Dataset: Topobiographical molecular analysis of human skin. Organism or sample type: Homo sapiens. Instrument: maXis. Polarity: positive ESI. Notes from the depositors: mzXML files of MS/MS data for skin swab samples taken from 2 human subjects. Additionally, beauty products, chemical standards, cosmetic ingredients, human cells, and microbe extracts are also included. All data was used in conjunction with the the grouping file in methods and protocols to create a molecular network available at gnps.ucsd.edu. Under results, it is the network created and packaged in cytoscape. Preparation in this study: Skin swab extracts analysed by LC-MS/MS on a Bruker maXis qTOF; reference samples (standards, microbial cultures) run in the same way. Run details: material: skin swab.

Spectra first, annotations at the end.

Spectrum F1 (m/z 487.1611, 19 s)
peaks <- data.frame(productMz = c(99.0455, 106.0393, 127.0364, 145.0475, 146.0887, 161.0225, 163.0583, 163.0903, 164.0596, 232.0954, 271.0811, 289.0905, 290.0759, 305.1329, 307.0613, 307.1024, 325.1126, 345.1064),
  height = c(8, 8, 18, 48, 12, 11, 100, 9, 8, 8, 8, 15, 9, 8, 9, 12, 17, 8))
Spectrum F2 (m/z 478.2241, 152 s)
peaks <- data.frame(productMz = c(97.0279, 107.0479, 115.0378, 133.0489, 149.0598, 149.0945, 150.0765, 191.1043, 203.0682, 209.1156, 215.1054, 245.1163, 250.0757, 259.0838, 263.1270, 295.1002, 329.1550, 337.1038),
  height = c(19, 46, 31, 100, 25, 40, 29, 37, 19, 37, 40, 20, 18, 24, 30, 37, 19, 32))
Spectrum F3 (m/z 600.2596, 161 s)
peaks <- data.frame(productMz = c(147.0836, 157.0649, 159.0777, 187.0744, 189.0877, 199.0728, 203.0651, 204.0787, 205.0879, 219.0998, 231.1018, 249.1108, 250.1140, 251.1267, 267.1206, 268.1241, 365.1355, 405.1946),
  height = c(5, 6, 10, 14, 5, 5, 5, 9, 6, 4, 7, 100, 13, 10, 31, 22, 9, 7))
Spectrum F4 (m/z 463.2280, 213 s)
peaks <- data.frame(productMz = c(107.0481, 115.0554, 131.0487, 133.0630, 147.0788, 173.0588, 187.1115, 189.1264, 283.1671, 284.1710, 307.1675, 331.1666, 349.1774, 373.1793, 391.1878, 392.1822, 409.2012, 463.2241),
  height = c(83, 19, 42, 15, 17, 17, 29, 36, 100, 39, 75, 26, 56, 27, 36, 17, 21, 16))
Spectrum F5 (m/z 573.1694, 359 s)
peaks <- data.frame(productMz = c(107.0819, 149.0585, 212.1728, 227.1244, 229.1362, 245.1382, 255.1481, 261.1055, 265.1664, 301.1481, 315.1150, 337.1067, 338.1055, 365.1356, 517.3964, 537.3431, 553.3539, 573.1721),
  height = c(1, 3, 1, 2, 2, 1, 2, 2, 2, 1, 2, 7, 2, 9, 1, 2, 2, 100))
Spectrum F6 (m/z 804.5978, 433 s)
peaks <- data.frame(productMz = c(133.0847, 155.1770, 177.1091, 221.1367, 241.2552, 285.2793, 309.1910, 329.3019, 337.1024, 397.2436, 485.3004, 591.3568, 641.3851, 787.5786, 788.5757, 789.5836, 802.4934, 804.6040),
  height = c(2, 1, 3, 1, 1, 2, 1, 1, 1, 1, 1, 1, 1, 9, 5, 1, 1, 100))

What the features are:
F1 (487.1611): The ion is C18H31O15+. Class: Organooxygen compounds.
Assigned peaks: 127.0364 C6H7O3+; 145.0475 C6H9O4+; 161.0225 C9H5O3+; 163.0583 C6H11O5+; 289.0905 C12H17O8+ (loss of C6H14O7); 307.0613 C11H15O10+ (loss of C7H16O5); 307.1024 C12H19O9+ (loss of C6H12O6); 325.1126 C12H21O10+ (loss of C6H10O5)
F2 (478.2241): The ion is C21H36NO11+. Class: Fatty Acyls.
Assigned peaks: 97.0279 C5H5O2+; 107.0479 C7H7O+; 115.0378 C5H7O3+; 133.0489 C5H9O4+; 149.0598 C9H9O2+; 149.0945 C10H13O+; 150.0765 C5H12NO4+; 191.1043 C12H15O2+; 203.0682 C12H11O3+; 209.1156 C12H17O3+; 215.1054 C14H15O2+; 245.1163 C15H17O3+; 295.1002 C11H19O9+ (loss of C10H17NO2); 329.1550 C16H25O7+ (loss of C5H11NO4)
F3 (600.2596): Lyoniresinol 9'-glucoside, COc1cc(C2c3c(cc(OC)c(O)c3OC)CC(CO)C2COC2OC(CO)C(O)C(O)C2O)cc(OC)c1O or a close isomer (C28H38O13, [M+NH4]+).
Ranked candidates for C28H38O13 [M+NH4]+: Lyoniresinol 9'-glucoside, COc1cc(C2c3c(cc(OC)c(O)c3OC)CC(CO)C2COC2OC(CO)C(O)C(O)C2O)cc(OC)c1O, p=46%; Lyoniresinol 9-glucoside, COc1cc(C2c3c(cc(OC)c(O)c3OC)CC(COC3OC(CO)C(O)C(O)C3O)C2CO)cc(OC)c1O, p=25%; COc1cc(C2c3c(cc(OC)c(OC)c3O)CC(COC3OC(CO)C(O)C(O)C3O)C2CO)cc(O)c1OC, p=4%; none of these, p=25%
Assigned peaks: 157.0649 C11H9O+; 159.0777 C11H11O+; 187.0744 C12H11O2+; 189.0877 C12H13O2+; 199.0728 C13H11O2+; 204.0787 C15H10N+; 219.0998 C13H15O3+; 231.1018 C14H15O3+; 249.1108 C14H17O4+; 251.1267 C14H19O4+; 267.1206 C14H19O5+; 405.1946 C15H33O12+ (loss of C13H9NO)
F4 (463.2280): Ion C25H35O8+, likely [M+H]+ of C25H34O8; structure open.
Ranked candidates for C25H34O8 [M+H]+: OCC1OC(OC(CCCCc2ccc(O)cc2)CCc2ccc(O)cc2)C(O)C(O)C1O, p=10%; none of these, p=90%
Assigned peaks: 107.0481 C7H7O+; 115.0554 C9H7+; 131.0487 C9H7O+; 133.0630 C9H9O+; 147.0788 C10H11O+; 173.0588 C11H9O2+; 187.1115 C13H15O+; 189.1264 C13H17O+; 283.1671 C19H23O2+ (loss of C6H12O6); 331.1666 C23H23O2+ (loss of C2H12O6); 349.1774 C23H25O3+ (loss of C2H10O5); 391.1878 C25H27O4+ (loss of H8O4); 409.2012 C25H29O5+ (loss of 3 H2O)
F5 (573.1694): Ion C30H30NaO10+, likely [M+Na]+ of C30H30O10; structure open. Class: Benzene and substituted derivatives. This ion alone may not settle the call.
Assigned peaks: 149.0585 C9H9O2+; 245.1382 C12H21O5+; 261.1055 C13H18NaO4+; 573.1721 C30H30NaO10+ (precursor)
F6 (804.5978): The ion is C40H86NO14+. Class: Organooxygen compounds.
Assigned peaks: 133.0847 C6H13O3+; 155.1770 C11H23+; 177.1091 C8H17O4+; 221.1367 C10H21O5+; 285.2793 C18H37O2+; 309.1910 C14H29O7+; 329.3019 C20H41O3+; 591.3568 C26H55O14+; 787.5786 C40H83O14+ (loss of NH3); 788.5757 C39H82NO14+ (loss of CH4); 804.6040 C40H86NO14+ (precursor)
